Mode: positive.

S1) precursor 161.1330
++++ (70-100%): 161.1317 [precursor]
+++ (30-70%): 133.1009 [C10H13+ loss of C2H4]
++ (10-30%): 119.0857 [C9H11+ loss of C3H6]; 105.0685
+ (0-10%): 103.0553; 117.0695 [C9H9+ loss of C3H8]; 118.0774 [C9H10+•]; 104.0621 [C8H8+•]; 131.0860 [C10H11+ loss of C2H6]; 91.0532 [C7H7+ loss of C5H10]; 115.0550; 106.0736
-> Composition C12H17+; not identified further. Eluted at 233 s.
Ranked candidates for C12H18O [M+H-H2O]+: 1-ethenyl-2-methyl-5-prop-1-en-2-ylcyclohex-2-en-1-ol, C=CC1(O)CC(C(=C)C)CC=C1C (19%); other (81%)

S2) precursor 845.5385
++++ (70-100%): 845.5402 [precursor]
++ (10-30%): 470.3583 [C25H48N3O5+]; 134.0964 [C9H12N+]; 219.1125 [C12H15N2O2+]; 191.1184 [C11H15N2O+]; 100.1121 [C6H14N+]; 555.3761; 716.4612
+ (0-10%): 480.3432 [C26H46N3O5+]; 471.3599; 399.2844; 239.1759 [C13H23N2O2+]; 537.3634; 410.2612; 452.3454; 717.4650; 156.1012 [C8H14NO2+]; 291.1704 [C16H23N2O3+]; 498.3507; 140.1080 [C8H14NO+]; 343.2588; 272.1846 [C14H26NO4+]
-> C44H73N6O10+; most likely C44H72N6O10 as [M+H]+. No structure assigned. Eluted at 193 s.

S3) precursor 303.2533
++++ (70-100%): 285.2422 [C17H33O3+ loss of H2O]; 211.2048 [C14H27O+ loss of C3H8O3]
++ (10-30%): 229.2152 [C14H29O2+ loss of C3H6O2]; 286.2455; 95.0865 [C7H11+]; 212.2097
+ (0-10%): 109.1013 [C8H13+]; 138.1367; 211.2496; 111.1148; 193.1955 [C14H25+]; 247.2262 [C14H31O3+ loss of C3H4O]; 301.2130; 137.1335 [C10H17+]; 123.1125; 230.2164; 98.1020
-> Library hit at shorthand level: MG 14:0 | C17H34O4 | [M+H]+. Eluted at 271 s.

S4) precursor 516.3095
++++ (70-100%): 319.1690 [C14H27N2O4S+]; 345.1841 [C16H29N2O4S+]
+++ (30-70%): 301.1576 [C14H25N2O3S+]; 516.3090 [precursor]; 255.1698 [C13H23N2O3+]
++ (10-30%): 170.1543 [C10H20NO+]; 198.1488 [C11H20NO2+]; 237.1595 [C13H21N2O2+]; 320.1706; 452.3106 [C24H42N3O5+ loss of CH4OS]; 346.1885; 154.1221 [C9H16NO+]; 219.1492 [C13H19N2O+]
+ (0-10%): 166.0862 [C9H12NO2+]; 302.1608; 126.1276 [C8H16N+]; 172.1324 [C9H18NO2+]; 281.1878 [C12H29N2O3S+]; 303.1553 [C13H23N2O6+]; 155.1241; 166.0523; 321.1671
-> C25H46N3O6S+; most likely C25H45N3O6S as [M+H]+. No structure assigned. Eluted at 196 s.
Ranked candidates for C25H45N3O6S [M+H]+: Carmaphycin A, CCCCCC(=O)NC(C(=O)NC(CC[S+](C)[O-])C(=O)NC(CC(C)C)C(=O)C1(C)CO1)C(C)C (25%); other (75%)

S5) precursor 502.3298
++++ (70-100%): 305.1882 [C14H29N2O3S+]
+++ (30-70%): 345.1830 [C16H29N2O4S+]; 287.1779 [C14H27N2O2S+]; 198.1482 [C11H20NO2+]
++ (10-30%): 170.1525; 241.1884; 306.1910; 502.3274 [precursor]; 150.0923; 170.0966; 223.1801 [C13H23N2O+]; 438.3286; 210.1472; 288.1807; 347.1821; 439.3343
+ (0-10%): 171.1564; 224.1065; 285.1644; 404.2583 [C19H38N3O4S+ loss of C6H10O]; 399.7081; 346.1888
-> Level 3: related to the [M+H]+ ion of Carmaphycin A, CCCCCC(=O)NC(C(=O)NC(CCS(C)=O)C(=O)NC(CC(C)C)C(=O)C1(C)CO1)C(C)C, with +H2 -O (-13.9793 Da). Ion C25H48N3O5S+, neutral C25H47N3O5S. The link is tentative. Eluted at 202 s.

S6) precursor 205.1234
++++ (70-100%): 205.1225 [precursor]
++ (10-30%): 159.0797 [C11H11O+ loss of C2H6O]; 163.0754 [C10H11O2+ loss of C3H6]; 187.1120 [C13H15O+ loss of H2O]; 144.0573 [C10H8O+•]; 147.0806 [C10H11O+ loss of C3H6O]; 158.0727 [C11H10O+•]; 172.0885 [C12H12O+•]; 149.0590 [C9H9O2+ loss of C4H8]
+ (0-10%): 121.0650 [C8H9O+ loss of C5H8O]; 145.0633; 148.0514 [C9H8O2+•]; 131.0485 [C9H7O+ loss of C4H10O]; 157.0642 [C11H9O+ loss of C2H8O]; 129.0689 [C10H9+ loss of C3H8O2]; 115.0548 [C9H7+ loss of C4H10O2]; 132.0571 [C9H8O+•]; 147.0438 [C9H7O2+ loss of C4H10]; 135.0798 [C9H11O+ loss of C4H6O]; 128.0621 [C10H8+•]; 103.0536 [C8H7+]; 161.0964 [C11H13O+ loss of C2H4O]
-> Composition C13H17O2+; not identified further. Eluted at 383 s.

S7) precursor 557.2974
++++ (70-100%): 313.2736 [C19H37O3+]
+++ (30-70%): 239.2359 [C16H31O+]; 331.2852 [C19H39O4+]; 314.2763
++ (10-30%): 332.2916
+ (0-10%): 240.2397; 315.2855; 539.2929; 263.1236; 95.0849 [C7H11+]; 317.0954
-> C25H49O11S+; most likely C25H48O11S as [M+H]+. No structure assigned. Eluted at 301 s.

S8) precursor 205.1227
++++ (70-100%): 205.1225 [precursor]
++ (10-30%): 159.0799 [C11H11O+ loss of C2H6O]; 158.0728 [C11H10O+•]; 161.0957 [C11H13O+ loss of C2H4O]; 147.0812 [C10H11O+ loss of C3H6O]; 115.0549 [C9H7+ loss of C4H10O2]; 121.0658 [C8H9O+ loss of C5H8O]; 163.0755 [C10H11O2+ loss of C3H6]; 149.0598 [C9H9O2+ loss of C4H8]; 187.1119 [C13H15O+ loss of H2O]; 144.0570 [C10H8O+•]; 148.0518 [C9H8O2+•]; 172.0896; 175.1119 [C12H15O+ loss of CH2O]; 147.0424; 157.0657 [C11H9O+ loss of C2H8O]; 145.0642 [C10H9O+ loss of C3H8O]; 133.0644 [C9H9O+ loss of C4H8O]; 132.0574 [C9H8O+•]; 129.0702 [C10H9+ loss of C3H8O2]
+ (0-10%): 131.0491 [C9H7O+ loss of C4H10O]; 130.0415 [C9H6O+•]
-> Composition C13H17O2+; not identified further. Eluted at 352 s.

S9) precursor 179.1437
++++ (70-100%): 179.1436 [precursor]; 161.1324 [C12H17+ loss of H2O]
++ (10-30%): 135.1167 [C10H15+ loss of C2H4O]; 119.0853 [C9H11+ loss of C3H8O]; 105.0696 [C8H9+ loss of C4H10O]; 133.1007 [C10H13+ loss of C2H6O]; 95.0859 [C7H11+ loss of C5H8O]; 107.0856 [C8H11+ loss of C4H8O]
+ (0-10%): 162.1358; 91.0546 [C7H7+ loss of C5H12O]; 97.0640 [C6H9O+ loss of C6H10]; 93.0711; 121.1010 [C9H13+ loss of C3H6O]; 117.0699 [C9H9+ loss of C3H10O]; 137.0967 [C9H13O+ loss of C3H6]; 123.0799 [C8H11O+ loss of C4H8]; 120.0884; 134.1061; 136.1216; 137.1331 [C10H17+ loss of C2H2O]; 107.0520; 109.1011
-> Composition C12H19O+; not identified further. Eluted at 233 s.

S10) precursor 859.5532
++++ (70-100%): 859.5522 [precursor]; 114.1281 [C7H16N+]
++ (10-30%): 484.3737 [C26H50N3O5+]; 569.3910; 730.4729 [C39H64N5O8+]; 134.0961 [C9H12N+]; 485.3757
+ (0-10%): 731.4744; 160.1325 [C8H18NO2+]; 512.3708; 115.1308; 291.1700 [C16H23N2O3+]; 412.3155; 219.1136 [C12H15N2O2+]; 413.3008; 494.3576; 191.1165; 570.3901 [C33H52N3O5+]; 513.3678; 466.3619; 130.0861; 301.1558
-> C45H75N6O10+; most likely C45H74N6O10 as [M+H]+. No structure assigned. Eluted at 195 s.

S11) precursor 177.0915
++++ (70-100%): 177.0911 [precursor]
+++ (30-70%): 159.0811 [C11H11O+ loss of H2O]; 144.0568 [C10H8O+•]
++ (10-30%): 147.0449 [C9H7O2+ loss of C2H6]; 162.0678 [C10H10O2+•]; 115.0546 [C9H7+ loss of C2H6O2]; 128.0625 [C10H8+•]; 121.0649 [C8H9O+ loss of C3H4O]; 149.0967 [C10H13O+ loss of CO]; 116.0625 [C9H8+•]; 145.0615
+ (0-10%): 129.0692 [C10H9+ loss of CH4O2]; 161.0611; 160.0842; 131.0479; 146.0730 [C10H10O+•]; 155.0601; 133.0648 [C9H9O+ loss of C2H4O]; 134.0349; 163.0684; 127.0526; 91.0533 [C7H7+ loss of C4H6O2]
-> Composition C11H13O2+; not identified further. May be an in-source fragment. Eluted at 310 s.

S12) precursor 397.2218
++++ (70-100%): 168.0780 [C9H12O3+•]; 223.0956 [C12H15O4+]; 379.2106 [C21H31O6+ loss of H2O]
+++ (30-70%): 347.1831 [C20H27O5+ loss of CH6O2]; 153.0547 [C8H9O3+]; 397.2212 [precursor]
++ (10-30%): 197.0820 [C10H13O4+]; 163.0757 [C10H11O2+]; 380.2127; 169.0833; 125.0614; 221.1161 [C13H17O3+]; 139.0756 [C8H11O2+]; 224.0993; 179.0696 [C10H11O3+]
+ (0-10%): 191.0699 [C11H11O3+]; 237.1120 [C13H17O4+]; 348.1894; 135.0805 [C9H11O+]; 133.1009 [C10H13+]; 331.1864; 149.0975
-> Composition C21H33O7+; not identified further. Eluted at 178 s.

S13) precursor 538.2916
++++ (70-100%): 538.2909 [precursor]
+++ (30-70%): 474.2920 [C24H41N3NaO5+ loss of CH4OS]
++ (10-30%): 320.1972 [C17H26N3O3+]; 475.2955; 192.1354; 390.2373; 404.2089; 170.1125; 235.1452
+ (0-10%): 456.2814; 277.1868 [C14H26N2NaO2+]; 229.9968; 484.2655; 100.1136; 362.2446; 275.1721 [C14H24N2NaO2+]; 321.1943 [C18H27NO4+•]; 134.0945 [C7H13NNa+]; 219.1429; 159.1144; 473.1578
-> [M+Na]+ of C25H45N3O6S: Carmaphycin A, CCCCCC(=O)NC(C(=O)NC(CC[S+](C)[O-])C(=O)NC(CC(C)C)C(=O)C1(C)CO1)C(C)C, or an isomer much like it. Eluted at 198 s.
Ranked candidates for C25H45N3O6S [M+Na]+: Carmaphycin A, CCCCCC(=O)NC(C(=O)NC(CC[S+](C)[O-])C(=O)NC(CC(C)C)C(=O)C1(C)CO1)C(C)C (100%); other (0%)

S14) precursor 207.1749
++++ (70-100%): 207.1745 [precursor]; 189.1632 [C14H21+ loss of H2O]
+++ (30-70%): 133.1001 [C10H13+ loss of C4H10O]
++ (10-30%): 147.1180; 119.0854 [C9H11+ loss of C5H12O]; 105.0699 [C8H9+]; 109.1017 [C8H13+ loss of C6H10O]; 151.1118 [C10H15O+ loss of C4H8]; 149.1320 [C11H17+ loss of C3H6O]; 190.1653; 163.1469 [C12H19+ loss of C2H4O]
+ (0-10%): 107.0846 [C8H11+]; 161.1338; 91.0545 [C7H7+]; 135.1147; 123.1195; 131.0846; 205.1236; 121.0992; 137.0953 [C9H13O+ loss of C5H10]; 139.1084
-> Composition C14H23O+; not identified further. Eluted at 323 s.

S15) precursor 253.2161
++++ (70-100%): 217.1953 [C16H25+ loss of 2 H2O]; 235.2052 [C16H27O+ loss of H2O]
+++ (30-70%): 147.1166; 161.1324; 133.1009 [C10H13+]
++ (10-30%): 218.1988; 109.1004 [C8H13+]; 193.1942 [C14H25+ loss of C2H4O2]; 165.1268 [C11H17O+ loss of C5H12O]; 191.1789 [C14H23+ loss of C2H6O2]; 119.0857 [C9H11+]; 151.1116 [C10H15O+]; 135.1164 [C10H15+]; 95.0845 [C7H11+]; 137.0949 [C9H13O+]; 121.1006 [C9H13+]; 236.2090; 175.1477 [C13H19+ loss of C3H10O2]; 105.0706 [C8H9+]; 139.1122 [C9H15O+]; 137.1325 [C10H17+]; 107.0856 [C8H11+]
-> Composition C16H29O2+; not identified further. Eluted at 311 s.

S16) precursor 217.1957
++++ (70-100%): 217.1946 [precursor]
+++ (30-70%): 147.1172 [C11H15+ loss of C5H10]; 133.1003 [C10H13+ loss of C6H12]
++ (10-30%): 134.1041; 105.0716; 189.1661; 135.1179 [C10H15+ loss of C6H10]; 161.1315 [C12H17+ loss of C4H8]; 121.1012 [C9H13+ loss of C7H12]; 119.0859 [C9H11+ loss of C7H14]
+ (0-10%): 91.0532 [C7H7+]; 145.0996; 162.1366; 211.0627; 146.1086 [C11H14+•]; 175.1476 [C13H19+ loss of C3H6]; 173.0978; 120.0907; 131.0874; 106.0731; 158.0816
-> Composition C16H25+; not identified further. May be an in-source fragment. Eluted at 312 s.

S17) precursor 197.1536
++++ (70-100%): 161.1333 [C12H17+ loss of 2 H2O]; 179.1430 [C12H19O+ loss of H2O]
+++ (30-70%): 137.1329 [C10H17+ loss of C2H4O2]; 119.0863 [C9H11+ loss of C3H10O2]; 95.0856 [C7H11+]
++ (10-30%): 135.1169 [C10H15+ loss of C2H6O2]; 105.0703 [C8H9+ loss of C4H12O2]; 133.1010 [C10H13+ loss of C2H8O2]; 162.1347; 180.1475; 121.1013 [C9H13+ loss of C3H8O2]; 137.0975; 109.0649 [C7H9O+ loss of C5H12O]; 117.0708 [C9H9+ loss of C3H12O2]; 138.1371; 123.0802 [C8H11O+ loss of C4H10O]
+ (0-10%): 93.0723; 141.0883; 127.0734; 91.0546 [C7H7+]; 109.1021 [C8H13+ loss of C4H8O2]; 134.1032
-> Composition C12H21O2+; not identified further. Eluted at 233 s.

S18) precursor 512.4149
++++ (70-100%): 327.2018 [C14H31O8+]
++ (10-30%): 133.0860 [C6H13O3+]; 328.2043; 512.4147 [precursor]
+ (0-10%): 177.1129 [C8H17O4+]; 313.2715; 495.3882 [C26H55O8+ loss of NH3]; 134.0905; 431.1956; 497.3048; 283.1762; 510.3537; 432.2080; 239.1456; 221.1378; 496.3917; 497.3974; 497.3510
-> C26H58NO8+; most likely C26H54O8 as [M+NH4]+. No structure assigned. Class: Organooxygen compounds. Eluted at 382 s.
Ranked candidates for C26H54O8 [M+NH4]+: Dodecylheptaglycol, CCCCCCCCCCCCOCCOCCOCCOCCOCCOCCOCCO (18%); CCCCCCCCCCC(C)OCCOCCOCCOCCOCCOCCOCCO (in silico) (7%); CCCCCCCC(CCCC)OCCOCCOCCOCCOCCOCCOCCO (6%); other (69%)

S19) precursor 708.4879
++++ (70-100%): 708.4872 [precursor]
++ (10-30%): 277.2165 [C18H29O2+]; 233.1904 [C16H25O+]; 691.4630 [C36H67O12+ loss of NH3]
+ (0-10%): 133.0862 [C6H13O3+]; 165.0880; 177.1127 [C8H17O4+]; 147.0810 [C10H11O+]; 692.4642; 121.0648 [C8H9O+]; 163.1152; 259.2026; 209.1152; 158.0496; 321.2420 [C20H33O3+]; 149.0937; 278.2164; 221.1370 [C10H21O5+]; 234.1889
-> C36H70NO12+; most likely C36H66O12 as [M+NH4]+. No structure assigned. Eluted at 321 s.
Ranked candidates for C36H66O12 [M+NH4]+: Octoxynol-11, CC(C)(C)CC(C)(C)c1ccc(OCCOCCOCCOCCOCCOCCOCCOCCOCCOCCOCCO)cc1 (51%); CCCCCCCCc1ccc(OCCOCCOCCOCCOCCOCCOCCOCCOCCOCCOCCO)cc1 (11%); other (38%)

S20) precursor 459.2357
++++ (70-100%): 399.2144 [C22H32NaO5+ loss of C2H4O2]
+++ (30-70%): 339.1931
++ (10-30%): 400.2170; 459.2365 [precursor]
+ (0-10%): 340.1974; 119.0854 [C9H11+]; 401.2225; 121.1004 [C9H13+]; 177.0520 [C8H10NaO3+]; 311.1943; 145.1024; 317.2131 [C20H29O3+]; 129.0696 [C10H9+]; 133.1000 [C10H13+]; 321.1815 [C20H26NaO2+]; 357.2060 [C22H29O4+]; 181.1003 [C14H13+]; 149.1333; 205.1194; 161.1292; 312.1971; 163.1497
-> C24H36NaO7+; most likely C24H36O7 as [M+Na]+. No structure assigned. Eluted at 355 s.

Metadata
Source: Cyanobacteria
Instrument: maXis
Title: Cyanobacteria Plate 32 33 34
Repository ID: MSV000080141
